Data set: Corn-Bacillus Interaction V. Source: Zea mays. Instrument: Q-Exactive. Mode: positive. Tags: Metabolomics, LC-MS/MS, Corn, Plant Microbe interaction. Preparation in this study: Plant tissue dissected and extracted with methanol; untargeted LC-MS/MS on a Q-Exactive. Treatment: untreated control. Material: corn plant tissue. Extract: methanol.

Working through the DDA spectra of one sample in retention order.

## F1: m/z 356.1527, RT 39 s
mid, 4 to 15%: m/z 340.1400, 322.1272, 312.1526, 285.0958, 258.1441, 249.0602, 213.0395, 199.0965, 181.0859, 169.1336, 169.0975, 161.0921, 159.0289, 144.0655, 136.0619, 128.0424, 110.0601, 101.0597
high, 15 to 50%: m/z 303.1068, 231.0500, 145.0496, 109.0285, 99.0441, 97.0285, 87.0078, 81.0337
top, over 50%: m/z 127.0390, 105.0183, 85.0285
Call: C13H26NO10+; most likely C13H22O10 as [M+NH4]+. No structure assigned. (p = 0.98).
Assigned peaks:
303.1068 C13H19O8+ loss of 2 H2O + NH3
285.0958 C13H17O7+ loss of H9NO3
199.0965 C10H15O4+ loss of C3H11NO6
181.0859 C10H13O3+ loss of C3H13NO7
159.0289 C6H7O5+ loss of C7H19NO5
145.0496 C6H9O4+
127.0390 C6H7O3+
109.0285 C6H5O2+
105.0183 C3H5O4+
101.0597 C5H9O2+
99.0441 C5H7O2+
97.0285 C5H5O2+
87.0078 C3H3O3+
85.0285 C4H5O2+
81.0337 C5H5O+

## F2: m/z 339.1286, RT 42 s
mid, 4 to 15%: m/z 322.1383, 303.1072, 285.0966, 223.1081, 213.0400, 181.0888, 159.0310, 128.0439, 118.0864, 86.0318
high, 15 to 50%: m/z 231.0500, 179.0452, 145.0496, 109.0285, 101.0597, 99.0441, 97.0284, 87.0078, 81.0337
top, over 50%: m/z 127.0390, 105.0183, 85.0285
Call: C13H23O10+; most likely C13H22O10 as [M+H]+. No structure assigned. (p = 0.99).
Assigned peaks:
303.1072 C13H19O8+ loss of 2 H2O
285.0966 C13H17O7+ loss of 3 H2O
145.0496 C6H9O4+ loss of C7H14O6
127.0390 C6H7O3+
109.0285 C6H5O2+
105.0183 C3H5O4+
101.0597 C5H9O2+
99.0441 C5H7O2+
97.0284 C5H5O2+
87.0078 C3H3O3+
85.0285 C4H5O2+
81.0337 C5H5O+

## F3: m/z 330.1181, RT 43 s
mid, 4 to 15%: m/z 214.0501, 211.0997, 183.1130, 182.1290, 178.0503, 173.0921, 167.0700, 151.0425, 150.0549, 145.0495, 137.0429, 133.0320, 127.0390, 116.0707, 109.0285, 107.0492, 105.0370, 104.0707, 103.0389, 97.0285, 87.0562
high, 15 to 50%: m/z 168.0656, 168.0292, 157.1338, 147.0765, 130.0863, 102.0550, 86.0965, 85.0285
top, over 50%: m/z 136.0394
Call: C14H20NO8+; most likely C14H19NO8 as [M+H]+. No structure assigned. (p = 0.99).
Assigned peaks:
214.0501 C12H8NO3+ loss of C2H12O5
178.0503 C9H8NO3+ loss of C5H12O5
168.0656 C8H10NO3+ loss of C6H10O5
168.0292 C7H6NO4+ loss of C7H14O4
167.0700 C9H11O3+ loss of C5H9NO5
150.0549 C8H8NO2+ loss of C6H12O6
145.0495 C6H9O4+ loss of C8H11NO4
136.0394 C7H6NO2+ loss of C7H14O6
130.0863 C6H12NO2+
127.0390 C6H7O3+
116.0707 C5H10NO2+
109.0285 C6H5O2+
107.0492 C7H7O+
104.0707 C4H10NO2+
103.0389 C4H7O3+
102.0550 C4H8NO2+
97.0285 C5H5O2+
86.0965 C5H12N+
85.0285 C4H5O2+
Chance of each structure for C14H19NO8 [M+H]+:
COC(=O)c1cccc(OC2OC(CO)C(O)C(O)C2O)c1N (in silico): 0.07
COC(=O)c1cc(N)ccc1OC1OC(CO)C(O)C(O)C1O: 0.05
none of these: 0.88

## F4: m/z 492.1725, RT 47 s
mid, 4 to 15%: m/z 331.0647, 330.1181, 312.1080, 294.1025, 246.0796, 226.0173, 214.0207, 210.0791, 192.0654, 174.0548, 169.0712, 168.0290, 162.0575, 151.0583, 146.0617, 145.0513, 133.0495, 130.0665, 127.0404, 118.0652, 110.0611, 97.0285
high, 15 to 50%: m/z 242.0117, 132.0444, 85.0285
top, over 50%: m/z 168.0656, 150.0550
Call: C20H30NO13+; most likely C20H29NO13 as [M+H]+. No structure assigned. (p = 0.94).
Assigned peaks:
331.0647 C13H15O10+ loss of C7H15NO3
330.1181 C14H20NO8+ loss of C6H10O5
312.1080 C14H18NO7+ loss of C6H12O6
214.0207 C4H8NO9+
192.0654 C10H10NO3+
174.0548 C10H8NO2+
168.0656 C8H10NO3+
168.0290 C7H6NO4+
150.0550 C8H8NO2+
132.0444 C8H6NO+
118.0652 C8H8N+
97.0285 C5H5O2+
85.0285 C4H5O2+

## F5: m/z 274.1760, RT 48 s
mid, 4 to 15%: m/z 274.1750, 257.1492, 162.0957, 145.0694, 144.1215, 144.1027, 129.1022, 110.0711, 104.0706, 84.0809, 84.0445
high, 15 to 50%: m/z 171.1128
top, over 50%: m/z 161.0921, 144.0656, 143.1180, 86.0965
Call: C12H24N3O4+; most likely C12H23N3O4 as [M+H]+. No structure assigned. (p = 0.96).
Assigned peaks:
274.1750 C12H24N3O4+ (precursor)
257.1492 C12H21N2O4+ loss of NH3
171.1128 C8H15N2O2+ loss of C4H9NO2
161.0921 C6H13N2O3+ loss of C6H11NO
144.1027 C7H14NO2+ loss of C5H10N2O2
144.0656 C6H10NO3+ loss of C6H14N2O
143.1180 C7H15N2O+ loss of C5H9NO3
129.1022 C6H13N2O+ loss of C6H11NO3
110.0711 C5H8N3+ loss of C7H16O4
104.0706 C4H10NO2+ loss of C8H14N2O2
86.0965 C5H12N+ loss of C7H12N2O4
84.0809 C5H10N+ loss of C7H14N2O4
84.0445 C4H6NO+ loss of C8H18N2O3

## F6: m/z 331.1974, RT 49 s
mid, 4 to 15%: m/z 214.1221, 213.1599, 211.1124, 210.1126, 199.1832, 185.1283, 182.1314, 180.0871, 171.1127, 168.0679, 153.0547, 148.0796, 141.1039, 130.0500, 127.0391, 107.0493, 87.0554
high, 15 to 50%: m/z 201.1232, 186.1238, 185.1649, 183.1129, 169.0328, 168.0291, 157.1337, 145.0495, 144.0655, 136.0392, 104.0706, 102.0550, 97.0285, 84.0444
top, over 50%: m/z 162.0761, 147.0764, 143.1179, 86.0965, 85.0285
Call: C14H27N4O5+; most likely C14H26N4O5 as [M+H]+. No structure assigned. (p = 0.94).
Assigned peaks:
213.1599 C11H21N2O2+ loss of C3H6N2O3
210.1126 C11H16NO3+ loss of C3H11N3O2
201.1232 C9H17N2O3+ loss of C5H10N2O2
186.1238 C8H16N3O2+ loss of C6H11NO3
185.1649 C10H21N2O+ loss of C4H6N2O4
185.1283 C9H17N2O2+ loss of C5H10N2O3
183.1129 C9H15N2O2+ loss of C5H12N2O3
180.0871 C6H14NO5+ loss of C8H13N3
171.1127 C8H15N2O2+ loss of C6H12N2O3
168.0291 C7H6NO4+ loss of C7H21N3O
162.0761 C6H12NO4+ loss of C8H15N3O
157.1337 C8H17N2O+ loss of C6H10N2O4
153.0547 C8H9O3+ loss of C6H18N4O2
147.0764 C5H11N2O3+ loss of C9H16N2O2
145.0495 C6H9O4+ loss of C8H18N4O
144.0655 C6H10NO3+ loss of C8H17N3O2
143.1179 C7H15N2O+ loss of C7H12N2O4
136.0392 C7H6NO2+ loss of C7H21N3O3
130.0500 C5H8NO3+
127.0391 C6H7O3+
107.0493 C7H7O+
104.0706 C4H10NO2+
102.0550 C4H8NO2+
97.0285 C5H5O2+
87.0554 C3H7N2O+
86.0965 C5H12N+
85.0285 C4H5O2+
84.0444 C4H6NO+

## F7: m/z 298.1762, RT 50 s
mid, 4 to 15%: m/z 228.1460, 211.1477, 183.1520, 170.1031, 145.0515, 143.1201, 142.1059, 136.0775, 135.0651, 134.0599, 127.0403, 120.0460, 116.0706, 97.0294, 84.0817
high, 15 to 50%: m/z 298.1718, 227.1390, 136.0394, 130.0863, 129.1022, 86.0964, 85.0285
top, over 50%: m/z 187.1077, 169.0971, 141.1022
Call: C14H24N3O4+; most likely C14H23N3O4 as [M+H]+. No structure assigned. (p = 0.92).
Assigned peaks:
227.1390 C11H19N2O3+ loss of C3H5NO
187.1077 C8H15N2O3+ loss of C6H9NO
169.0971 C8H13N2O2+ loss of C6H11NO2
141.1022 C7H13N2O+ loss of C7H11NO3
136.0394 C7H6NO2+ loss of C7H18N2O2
135.0651 C5H11O4+ loss of C9H13N3
134.0599 C8H8NO+ loss of C6H16N2O3
130.0863 C6H12NO2+ loss of C8H12N2O2
129.1022 C6H13N2O+ loss of C8H11NO3
116.0706 C5H10NO2+ loss of C9H14N2O2
86.0964 C5H12N+
85.0285 C4H5O2+
84.0817 C5H10N+

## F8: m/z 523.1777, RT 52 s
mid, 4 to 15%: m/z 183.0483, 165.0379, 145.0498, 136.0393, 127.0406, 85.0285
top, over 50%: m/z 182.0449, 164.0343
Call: DIBOA + O-Hex-Hex, O=C1C(OC2OC(CO)C(OC3OC(CO)C(O)C(O)C3O)C(O)C2O)Oc2ccccc2N1O or a close isomer (C20H27NO14, [M+NH4]+). (p = 0.90).
Assigned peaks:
182.0449 C8H8NO4+
164.0343 C8H6NO3+
145.0498 C6H9O4+
136.0393 C7H6NO2+
85.0285 C4H5O2+
Chance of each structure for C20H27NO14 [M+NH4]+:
DIBOA + O-Hex-Hex, O=C1C(OC2OC(CO)C(OC3OC(CO)C(O)C(O)C3O)C(O)C2O)Oc2ccccc2N1O: 0.37
O=C1C(OC2OC(COC3OC(CO)C(O)C(O)C3O)C(O)C(O)C2O)Oc2ccccc2N1O (in silico): 0.03
none of these: 0.60

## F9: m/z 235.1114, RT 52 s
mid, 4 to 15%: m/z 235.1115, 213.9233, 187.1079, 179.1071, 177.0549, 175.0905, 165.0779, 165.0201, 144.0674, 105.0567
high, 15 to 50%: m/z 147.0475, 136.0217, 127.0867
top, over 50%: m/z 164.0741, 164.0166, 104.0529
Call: C9H19N2O3S+; most likely C9H18N2O3S as [M+H]+. No structure assigned. Likely class: Carboxylic acids and derivatives. (p = 0.97).
Assigned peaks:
235.1115 C9H19N2O3S+ (precursor)
187.1079 C8H15N2O3+ loss of CH4S
175.0905 C7H15N2OS+ loss of C2H4O2
164.0741 C6H14NO2S+ loss of C3H5NO
147.0475 C6H11O2S+ loss of C3H8N2O
136.0217 C7H6NS+ loss of C2H13NO3
127.0867 C6H11N2O+ loss of C3H8O2S
104.0529 C4H10NS+ loss of C5H9NO3

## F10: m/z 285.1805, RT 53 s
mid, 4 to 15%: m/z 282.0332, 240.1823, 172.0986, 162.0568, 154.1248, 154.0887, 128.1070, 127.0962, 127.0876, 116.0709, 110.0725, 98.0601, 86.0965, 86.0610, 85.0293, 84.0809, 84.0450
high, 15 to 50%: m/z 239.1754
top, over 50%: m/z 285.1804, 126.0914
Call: C14H25N2O4+; most likely C14H24N2O4 as [M+H]+. No structure assigned. (p = 0.93).
Assigned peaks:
285.1804 C14H25N2O4+ (precursor)
239.1754 C13H23N2O2+ loss of CH2O2
128.1070 C7H14NO+ loss of C7H11NO3
127.0876 C6H11N2O+ loss of C8H14O3
126.0914 C7H12NO+ loss of C7H13NO3
116.0709 C5H10NO2+ loss of C9H15NO2
98.0601 C5H8NO+ loss of C9H17NO3
86.0965 C5H12N+ loss of C9H13NO4
86.0610 C4H8NO+ loss of C10H17NO3
85.0293 C4H5O2+
84.0809 C5H10N+
84.0450 C4H6NO+

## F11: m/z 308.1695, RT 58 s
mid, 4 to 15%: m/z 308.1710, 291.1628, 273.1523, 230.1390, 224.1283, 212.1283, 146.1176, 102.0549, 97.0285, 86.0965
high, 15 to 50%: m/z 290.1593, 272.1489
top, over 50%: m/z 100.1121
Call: Ion formula probably C13H26NO7+. (p = 0.56).
Assigned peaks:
308.1710 C13H26NO7+ (precursor)
290.1593 C13H24NO6+ loss of H2O
272.1489 C13H22NO5+ loss of 2 H2O
230.1390 C11H20NO4+ loss of C2H6O3
224.1283 C12H18NO3+ loss of CH8O4
212.1283 C11H18NO3+ loss of C2H8O4
146.1176 C7H16NO2+ loss of C6H10O5
102.0549 C4H8NO2+
100.1121 C6H14N+
97.0285 C5H5O2+
86.0965 C5H12N+

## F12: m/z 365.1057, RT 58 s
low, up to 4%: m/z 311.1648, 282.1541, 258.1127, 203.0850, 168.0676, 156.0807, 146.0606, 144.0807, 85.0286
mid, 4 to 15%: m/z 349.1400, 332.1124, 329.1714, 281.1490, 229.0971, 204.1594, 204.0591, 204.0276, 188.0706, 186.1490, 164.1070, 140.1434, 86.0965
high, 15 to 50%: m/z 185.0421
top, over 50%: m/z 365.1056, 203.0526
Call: Ion formula C12H22NaO11+; adduct and structure open. (p = 0.99).
Assigned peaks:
365.1056 C12H22NaO11+ (precursor)
203.0526 C6H12NaO6+ loss of C6H10O5
185.0421 C6H10NaO5+ loss of C6H12O6
85.0286 C4H5O2+

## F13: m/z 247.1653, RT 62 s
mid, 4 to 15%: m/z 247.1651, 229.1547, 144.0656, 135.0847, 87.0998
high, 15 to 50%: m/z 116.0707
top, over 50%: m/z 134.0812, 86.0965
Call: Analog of Leu-Glu (CC(C)CC(N)C(=O)NC(CCC(=O)O)C(=O)O); mass difference -13.9793, +H2 -O. 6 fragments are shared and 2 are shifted. So [M+H]+ of C11H22N2O4. Treat the relationship as a lead only.
Assigned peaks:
247.1651 C11H23N2O4+ (precursor)
229.1547 C11H21N2O3+ loss of H2O
134.0812 C5H12NO3+ loss of C6H11NO
116.0707 C5H10NO2+ loss of C6H13NO2
86.0965 C5H12N+ loss of C6H11NO4

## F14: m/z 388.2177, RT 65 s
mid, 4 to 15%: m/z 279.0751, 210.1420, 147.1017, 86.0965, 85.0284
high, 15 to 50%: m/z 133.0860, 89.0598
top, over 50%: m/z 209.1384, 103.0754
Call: C15H34NO10+; most likely C15H30O10 as [M+NH4]+. No structure assigned. Likely class: Organooxygen compounds. (p = 0.98).
Assigned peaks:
209.1384 C9H21O5+ loss of C6H13NO5
147.1017 C7H15O3+
133.0860 C6H13O3+
103.0754 C5H11O2+
89.0598 C4H9O2+
85.0284 C4H5O2+
Chance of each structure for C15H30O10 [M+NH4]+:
COCCOCCOCCOCCOC1OC(CO)C(O)C(O)C1O (in silico): 0.22
none of these: 0.78

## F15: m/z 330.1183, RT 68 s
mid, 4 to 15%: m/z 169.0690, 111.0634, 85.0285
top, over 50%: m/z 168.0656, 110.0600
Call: C14H20NO8+; most likely C14H19NO8 as [M+H]+. No structure assigned. Likely class: Organooxygen compounds. (p = 1.00).
Assigned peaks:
168.0656 C8H10NO3+ loss of C6H10O5
110.0600 C6H8NO+
85.0285 C4H5O2+
Chance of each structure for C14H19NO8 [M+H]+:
O=C(CO)Nc1ccccc1OC1OC(CO)C(O)C(O)C1O (in silico): 0.17
O=C(CO)Nc1ccc(OC2OC(CO)C(O)C(O)C2O)cc1 (in silico): 0.03
none of these: 0.80

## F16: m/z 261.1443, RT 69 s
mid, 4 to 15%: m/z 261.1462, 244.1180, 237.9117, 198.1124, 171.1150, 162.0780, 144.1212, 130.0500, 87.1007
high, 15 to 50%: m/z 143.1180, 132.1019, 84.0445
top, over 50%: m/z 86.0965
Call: C11H21N2O5+; most likely C11H20N2O5 as [M+H]+. No structure assigned. Likely class: Carboxylic acids and derivatives. (p = 0.93).
Assigned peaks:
261.1462 C11H21N2O5+ (precursor)
244.1180 C11H18NO5+ loss of NH3
198.1124 C10H16NO3+ loss of CH5NO2
143.1180 C7H15N2O+ loss of C4H6O4
132.1019 C6H14NO2+ loss of C5H7NO3
130.0500 C5H8NO3+ loss of C6H13NO2
86.0965 C5H12N+ loss of C6H9NO5
84.0445 C4H6NO+ loss of C7H15NO4
Chance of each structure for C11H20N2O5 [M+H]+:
gamma-Glutamylleucine, CC(C)CC(NC(=O)CCC(N)C(=O)O)C(=O)O: 0.19
gamma-Glu-Ile, CCC(C)C(NC(=O)CCC(N)C(=O)O)C(=O)O: 0.11
Glu-Leu, CC(C)CC(NC(=O)C(N)CCC(=O)O)C(=O)O: 0.09
none of these: 0.61

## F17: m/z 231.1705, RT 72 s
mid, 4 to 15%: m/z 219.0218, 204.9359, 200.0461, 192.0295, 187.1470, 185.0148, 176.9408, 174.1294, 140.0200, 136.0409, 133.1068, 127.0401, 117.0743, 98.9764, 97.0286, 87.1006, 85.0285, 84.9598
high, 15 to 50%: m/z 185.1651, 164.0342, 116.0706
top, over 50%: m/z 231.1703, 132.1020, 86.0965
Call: C11H23N2O3+; most likely C11H22N2O3 as [M+H]+. No structure assigned. Likely class: Carboxylic acids and derivatives. (p = 0.92).
Assigned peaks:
231.1703 C11H23N2O3+ (precursor)
185.1651 C10H21N2O+ loss of CH2O2
132.1020 C6H14NO2+ loss of C5H9NO
116.0706 C5H10NO2+ loss of C6H13NO
97.0286 C5H5O2+ loss of C6H18N2O
86.0965 C5H12N+ loss of C6H11NO3
85.0285 C4H5O2+ loss of C7H18N2O
Chance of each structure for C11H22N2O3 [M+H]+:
2-(5-aminopentanoylamino)-4-methylpentanoic acid, CC(C)CC(NC(=O)CCCCN)C(=O)O: 0.21
Valylleucine, CC(C)CC(NC(=O)C(N)C(C)C)C(=O)O: 0.10
none of these: 0.69

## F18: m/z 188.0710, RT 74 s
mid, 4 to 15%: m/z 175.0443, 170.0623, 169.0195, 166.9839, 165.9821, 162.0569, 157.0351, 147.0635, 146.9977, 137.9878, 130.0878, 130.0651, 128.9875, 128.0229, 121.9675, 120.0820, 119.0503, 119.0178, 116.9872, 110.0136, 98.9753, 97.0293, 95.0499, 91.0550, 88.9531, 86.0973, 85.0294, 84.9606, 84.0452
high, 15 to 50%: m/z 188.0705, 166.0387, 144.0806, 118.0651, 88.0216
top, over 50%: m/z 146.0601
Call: Ion formula C11H10NO2+; adduct and structure open. Possibly formed in the source. (p = 0.99).
Assigned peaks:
188.0705 C11H10NO2+ (precursor)
146.0601 C9H8NO+ loss of C2H2O
144.0806 C10H10N+ loss of CO2
130.0651 C9H8N+ loss of C2H2O2
118.0651 C8H8N+ loss of C3H2O2
97.0293 C5H5O2+ loss of C6H5N
95.0499 C6H7O+ loss of C5H3NO
91.0550 C7H7+ loss of C4H3NO2
85.0294 C4H5O2+ loss of C7H5N
84.0452 C4H6NO+ loss of C7H4O
